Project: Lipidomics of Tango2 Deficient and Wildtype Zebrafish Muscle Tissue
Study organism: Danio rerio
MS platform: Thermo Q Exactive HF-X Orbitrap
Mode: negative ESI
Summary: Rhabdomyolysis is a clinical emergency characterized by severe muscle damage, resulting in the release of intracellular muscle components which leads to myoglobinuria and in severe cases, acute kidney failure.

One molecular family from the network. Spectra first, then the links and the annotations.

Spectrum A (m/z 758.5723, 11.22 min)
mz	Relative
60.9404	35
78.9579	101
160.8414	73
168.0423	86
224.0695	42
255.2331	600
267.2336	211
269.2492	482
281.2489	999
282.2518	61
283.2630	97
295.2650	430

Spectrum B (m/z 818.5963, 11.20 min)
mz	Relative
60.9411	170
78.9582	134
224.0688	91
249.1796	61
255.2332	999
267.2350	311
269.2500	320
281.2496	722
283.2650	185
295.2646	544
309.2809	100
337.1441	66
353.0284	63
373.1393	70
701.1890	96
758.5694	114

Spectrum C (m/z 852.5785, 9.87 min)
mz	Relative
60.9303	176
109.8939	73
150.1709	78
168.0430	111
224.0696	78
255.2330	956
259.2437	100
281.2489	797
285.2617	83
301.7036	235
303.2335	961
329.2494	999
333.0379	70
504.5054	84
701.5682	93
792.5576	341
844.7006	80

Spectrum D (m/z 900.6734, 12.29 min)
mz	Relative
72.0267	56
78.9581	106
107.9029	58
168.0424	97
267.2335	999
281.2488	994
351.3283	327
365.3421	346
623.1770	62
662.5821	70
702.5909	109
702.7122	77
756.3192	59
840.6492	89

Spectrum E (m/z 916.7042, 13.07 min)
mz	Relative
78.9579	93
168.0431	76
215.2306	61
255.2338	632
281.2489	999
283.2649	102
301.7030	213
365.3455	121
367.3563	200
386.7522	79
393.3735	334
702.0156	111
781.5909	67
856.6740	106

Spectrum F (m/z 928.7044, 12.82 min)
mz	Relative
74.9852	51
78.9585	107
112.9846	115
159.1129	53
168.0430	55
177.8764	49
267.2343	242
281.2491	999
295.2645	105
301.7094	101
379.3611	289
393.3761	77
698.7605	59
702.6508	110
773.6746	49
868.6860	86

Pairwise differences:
F = E +C (12.0002)
E = B +C7H14 (98.1079)
E = C +C4H16 (64.1257)
F = D +C2H4 (28.0310)
B = A +C2H4O2 (60.0239)

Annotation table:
E: Ion C51H99NO10P-, likely [M+HCOO]- of C50H98NO8P; structure open. Class: Glycerophospholipids.
F: PC 18:1_25:1, C51H98NO8P, [M+HCOO]-; phosphatidylcholine by its class-specific fragments. Chain lengths come from the fragments; sn-positions and double-bond positions are open.
B: Assigned ions: 295.2646 C19H35O2-, 281.2496 C18H33O2-, 269.2500 C17H33O2-, 255.2332 C16H31O2-. [M+HCOO]- of PC 35:1, C43H84NO8P (rule-based lipid annotation).
C: PC 38:5, C46H82NO8P, [M+HCOO]-; phosphatidylcholine by its class-specific fragments.
D: Lipid: PC 41:2 (C49H94NO8P, [M+HCOO]-).
A: Tentative: PC 34:1 (C42H82NO8P, [M-H]-). (phosphatidylcholine)
